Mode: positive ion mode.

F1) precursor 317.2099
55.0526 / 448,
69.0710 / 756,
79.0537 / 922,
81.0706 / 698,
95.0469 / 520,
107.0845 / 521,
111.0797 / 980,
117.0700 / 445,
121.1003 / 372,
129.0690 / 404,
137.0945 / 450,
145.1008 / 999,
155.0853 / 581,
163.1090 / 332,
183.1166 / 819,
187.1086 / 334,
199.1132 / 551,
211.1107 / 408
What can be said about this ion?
Ion formula C20H29O3+; adduct and structure open. Confidence 1.00. Retention 14.5 min.
Annotated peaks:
- 79.0537: C6H7+
- 81.0706: C6H9+
- 111.0797: C7H11O+
- 117.0700: C9H9+
- 121.1003: C9H13+
- 129.0690: C10H9+
- 145.1008: C11H13+
- 155.0853: C12H11+
- 183.1166: C14H15+

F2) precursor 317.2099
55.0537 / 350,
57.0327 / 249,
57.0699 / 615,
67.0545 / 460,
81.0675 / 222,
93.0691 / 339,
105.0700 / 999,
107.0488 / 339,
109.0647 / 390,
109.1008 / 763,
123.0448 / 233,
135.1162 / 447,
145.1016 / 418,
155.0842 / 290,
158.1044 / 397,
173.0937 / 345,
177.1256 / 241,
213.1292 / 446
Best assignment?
Ion formula C20H29O3+; adduct and structure open. Confidence 1.00. Retention 14.6 min.
Annotated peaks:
- 55.0537: C4H7+
- 57.0327: C3H5O+
- 57.0699: C4H9+
- 67.0545: C5H7+
- 93.0691: C7H9+
- 105.0700: C8H9+
- 107.0488: C7H7O+
- 109.0647: C7H9O+
- 109.1008: C8H13+
- 123.0448: C7H7O2+
- 135.1162: C10H15+
- 145.1016: C11H13+

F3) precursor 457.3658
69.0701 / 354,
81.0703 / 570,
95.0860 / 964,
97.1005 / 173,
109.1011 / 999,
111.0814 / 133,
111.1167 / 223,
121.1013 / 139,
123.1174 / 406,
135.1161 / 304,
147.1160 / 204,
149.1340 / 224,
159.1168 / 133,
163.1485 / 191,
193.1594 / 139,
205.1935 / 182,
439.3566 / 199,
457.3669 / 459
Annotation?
C30H49O3+; most likely C30H48O3 as [M+H]+. No structure assigned. Confidence 0.83. Retention 14.6 min.
Annotated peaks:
- 69.0701: C5H9+
- 81.0703: C6H9+
- 95.0860: C7H11+
- 97.1005: C7H13+
- 109.1011: C8H13+
- 111.0814: C7H11O+
- 111.1167: C8H15+
- 121.1013: C9H13+
- 123.1174: C9H15+
- 135.1161: C10H15+
- 147.1160: C11H15+
- 159.1168: C12H15+
- 163.1485: C12H19+
- 193.1594: C13H21O+
- 439.3566: C30H47O2+
- 457.3669: C30H49O3+ (precursor)

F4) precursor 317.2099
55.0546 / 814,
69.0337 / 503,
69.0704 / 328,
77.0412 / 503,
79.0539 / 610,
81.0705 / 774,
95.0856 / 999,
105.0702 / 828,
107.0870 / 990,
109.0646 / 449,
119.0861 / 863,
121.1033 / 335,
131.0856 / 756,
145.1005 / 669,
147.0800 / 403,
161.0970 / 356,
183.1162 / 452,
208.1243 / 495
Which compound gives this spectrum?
C20H29O3+; most likely C20H28O3 as [M+H]+. No structure assigned. Confidence 1.00. Retention 14.6 min.
Annotated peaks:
- 55.0546: C4H7+
- 69.0337: C4H5O+
- 69.0704: C5H9+
- 79.0539: C6H7+
- 81.0705: C6H9+
- 95.0856: C7H11+
- 105.0702: C8H9+
- 109.0646: C7H9O+
- 119.0861: C9H11+
- 131.0856: C10H11+
- 145.1005: C11H13+
- 147.0800: C10H11O+
- 161.0970: C11H13O+
- 183.1162: C14H15+
Structure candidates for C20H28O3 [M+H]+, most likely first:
- hydroxyretinoate, CC(C=CC1=C(C)C(O)CCC1(C)C)=CC=CC(C)=CC(=O)O 0.39
- CC(C)c1ccc2c(c1)C(O)CC1C(C)(C(=O)O)CCCC21C 0.03
- not listed 0.58

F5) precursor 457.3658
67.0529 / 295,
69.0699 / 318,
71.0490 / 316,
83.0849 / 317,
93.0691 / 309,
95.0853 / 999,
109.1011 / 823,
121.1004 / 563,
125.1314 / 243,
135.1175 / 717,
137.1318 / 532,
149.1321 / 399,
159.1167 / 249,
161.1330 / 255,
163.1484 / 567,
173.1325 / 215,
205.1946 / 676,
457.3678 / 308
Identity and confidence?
C30H49O3+; most likely C30H48O3 as [M+H]+. No structure assigned. Confidence 0.92. Retention 14.6 min.
Annotated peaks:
- 69.0699: C5H9+
- 71.0490: C4H7O+
- 83.0849: C6H11+
- 93.0691: C7H9+
- 95.0853: C7H11+
- 109.1011: C8H13+
- 121.1004: C9H13+
- 135.1175: C10H15+
- 137.1318: C10H17+
- 149.1321: C11H17+
- 159.1167: C12H15+
- 161.1330: C12H17+
- 163.1484: C12H19+
- 173.1325: C13H17+
- 205.1946: C15H25+
- 457.3678: C30H49O3+ (precursor)

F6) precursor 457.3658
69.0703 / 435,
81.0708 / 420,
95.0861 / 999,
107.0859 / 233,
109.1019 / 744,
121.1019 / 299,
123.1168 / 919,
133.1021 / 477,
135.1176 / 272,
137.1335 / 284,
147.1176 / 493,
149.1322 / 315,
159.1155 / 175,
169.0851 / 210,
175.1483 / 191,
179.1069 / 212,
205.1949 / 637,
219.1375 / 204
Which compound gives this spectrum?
C30H49O3+; most likely C30H48O3 as [M+H]+. No structure assigned. Confidence 0.83. Retention 14.7 min.
Annotated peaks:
- 69.0703: C5H9+
- 81.0708: C6H9+
- 95.0861: C7H11+
- 107.0859: C8H11+
- 109.1019: C8H13+
- 121.1019: C9H13+
- 123.1168: C9H15+
- 133.1021: C10H13+
- 135.1176: C10H15+
- 137.1335: C10H17+
- 147.1176: C11H15+
- 149.1322: C11H17+
- 169.0851: C9H13O3+
- 175.1483: C13H19+
- 179.1069: C11H15O2+
- 205.1949: C15H25+
- 219.1375: C14H19O2+
Structure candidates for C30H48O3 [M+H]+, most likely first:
- Alpha-Boswellic acid, CC1(C)CCC2(C)CCC3(C)C(=CCC4C5(C)CCC(O)C(C)(C(=O)O)C5CCC43C)C2C1 0.15
- CC1C(O)=CC(=O)C2C1(C)CC(O)C1C2(C)CCC2(C)C3CC(C)(C)CCC3(C)CCC12C 0.06
- Beta-Boswellic acid, CC1CCC2(C)CCC3(C)C(=CCC4C5(C)CCC(O)C(C)(C(=O)O)C5CCC43C)C2C1C 0.06
- not listed 0.73

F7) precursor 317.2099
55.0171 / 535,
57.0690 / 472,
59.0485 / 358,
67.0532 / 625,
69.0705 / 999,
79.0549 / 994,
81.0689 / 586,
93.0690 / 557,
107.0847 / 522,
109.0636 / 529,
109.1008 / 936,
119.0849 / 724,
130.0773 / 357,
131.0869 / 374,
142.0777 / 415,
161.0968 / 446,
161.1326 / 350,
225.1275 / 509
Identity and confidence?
Ion formula C20H29O3+; adduct and structure open. Confidence 1.00. Retention 14.7 min.
Annotated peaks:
- 55.0171: C3H3O+
- 57.0690: C4H9+
- 59.0485: C3H7O+
- 69.0705: C5H9+
- 79.0549: C6H7+
- 93.0690: C7H9+
- 107.0847: C8H11+
- 109.1008: C8H13+
- 119.0849: C9H11+
- 130.0773: C10H10+•
- 142.0777: C11H10+•
- 161.0968: C11H13O+
- 161.1326: C12H17+
Structure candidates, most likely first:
- PGI2, CCCCCC(O)C=CC1C(O)CC2OC(=CCCCC(=O)O)CC21 as [M+H-2H2O]+ 0.06
- hydroxyretinoate, CC(C=CC1=C(C)C(O)CCC1(C)C)=CC=CC(C)=CC(=O)O as [M+H]+ 0.04
- 5,6-epoxyretinoate, CC(C=CC12OC1(C)CCCC2(C)C)=CC=CC(C)=CC(=O)O as [M+H]+ 0.03
- not listed 0.87

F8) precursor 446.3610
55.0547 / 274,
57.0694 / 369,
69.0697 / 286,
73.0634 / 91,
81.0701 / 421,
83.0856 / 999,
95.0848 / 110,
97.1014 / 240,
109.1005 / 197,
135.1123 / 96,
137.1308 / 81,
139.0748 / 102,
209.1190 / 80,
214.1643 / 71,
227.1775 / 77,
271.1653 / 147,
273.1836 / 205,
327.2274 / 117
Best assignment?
Ion formula C28H48NO3+; adduct and structure open. Confidence 0.95. Retention 14.7 min.
Annotated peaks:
- 55.0547: C4H7+
- 57.0694: C4H9+
- 69.0697: C5H9+
- 81.0701: C6H9+
- 83.0856: C6H11+
- 95.0848: C7H11+
- 97.1014: C7H13+
- 109.1005: C8H13+
- 139.0748: C8H11O2+

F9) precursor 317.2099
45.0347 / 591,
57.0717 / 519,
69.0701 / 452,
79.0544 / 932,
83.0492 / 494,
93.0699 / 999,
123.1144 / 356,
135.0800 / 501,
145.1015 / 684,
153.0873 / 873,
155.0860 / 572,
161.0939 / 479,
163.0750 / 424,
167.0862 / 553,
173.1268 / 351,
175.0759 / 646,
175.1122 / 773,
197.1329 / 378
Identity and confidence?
Ion formula C20H29O3+; adduct and structure open. Confidence 0.98. Retention 14.7 min.
Annotated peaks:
- 69.0701: C5H9+
- 79.0544: C6H7+
- 83.0492: C5H7O+
- 93.0699: C7H9+
- 135.0800: C9H11O+
- 145.1015: C11H13+
- 155.0860: C12H11+
- 163.0750: C10H11O2+
- 167.0862: C13H11+
- 175.0759: C11H11O2+
- 175.1122: C12H15O+
- 197.1329: C15H17+
Structure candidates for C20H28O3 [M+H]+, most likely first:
- 5,6-epoxyretinoate, CC(C=CC12OC1(C)CCCC2(C)C)=CC=CC(C)=CC(=O)O 0.09
- hydroxyretinoate, CC(C=CC1=C(C)C(O)CCC1(C)C)=CC=CC(C)=CC(=O)O 0.04
- Cinerin i, CC=CCC1=C(C)C(OC(=O)C2C(C=C(C)C)C2(C)C)CC1=O 0.03
- not listed 0.84

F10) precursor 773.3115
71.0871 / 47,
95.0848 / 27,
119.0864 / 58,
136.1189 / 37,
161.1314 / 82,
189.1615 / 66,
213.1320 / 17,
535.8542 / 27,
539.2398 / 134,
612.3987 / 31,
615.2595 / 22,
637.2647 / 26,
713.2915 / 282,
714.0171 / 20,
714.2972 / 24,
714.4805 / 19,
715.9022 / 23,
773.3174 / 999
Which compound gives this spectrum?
No confident match or formula. Retention 14.7 min.

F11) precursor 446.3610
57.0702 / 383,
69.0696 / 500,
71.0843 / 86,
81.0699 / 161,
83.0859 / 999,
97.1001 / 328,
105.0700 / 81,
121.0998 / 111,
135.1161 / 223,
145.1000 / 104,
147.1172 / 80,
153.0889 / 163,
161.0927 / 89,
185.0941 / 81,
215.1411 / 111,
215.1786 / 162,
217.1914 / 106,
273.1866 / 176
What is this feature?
Ion formula C28H48NO3+; adduct and structure open. Confidence 0.99. Retention 14.7 min.
Annotated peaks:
- 57.0702: C4H9+
- 69.0696: C5H9+
- 81.0699: C6H9+
- 83.0859: C6H11+
- 105.0700: C8H9+
- 135.1161: C10H15+
- 147.1172: C11H15+
- 215.1786: C16H23+

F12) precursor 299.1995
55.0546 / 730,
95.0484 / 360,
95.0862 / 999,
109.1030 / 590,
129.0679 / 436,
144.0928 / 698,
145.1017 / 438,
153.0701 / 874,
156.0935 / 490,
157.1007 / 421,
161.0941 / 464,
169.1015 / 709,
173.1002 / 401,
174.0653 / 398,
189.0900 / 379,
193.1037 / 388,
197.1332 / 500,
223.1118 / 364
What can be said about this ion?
Ion formula C20H27O2+; adduct and structure open. Confidence 0.98. Retention 14.8 min.
Annotated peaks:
- 55.0546: C4H7+
- 95.0484: C6H7O+
- 95.0862: C7H11+
- 144.0928: C11H12+•
- 145.1017: C11H13+
- 153.0701: C12H9+
- 156.0935: C12H12+•
- 157.1007: C12H13+
- 169.1015: C13H13+
- 197.1332: C15H17+

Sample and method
Species: Sandwithia guyanensis
Acquired on: 6520 Quadrupole Time-of-Flight LC/MS
Preparation in this study: Bark extract fractionated chromatographically; fractions analysed by LC-MS/MS in positive mode on an Agilent 6520 QTOF.
Material: bark
Fraction: F9
Data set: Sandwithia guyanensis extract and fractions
Keywords: Sandwithia, Euphorbiaceae
MassIVE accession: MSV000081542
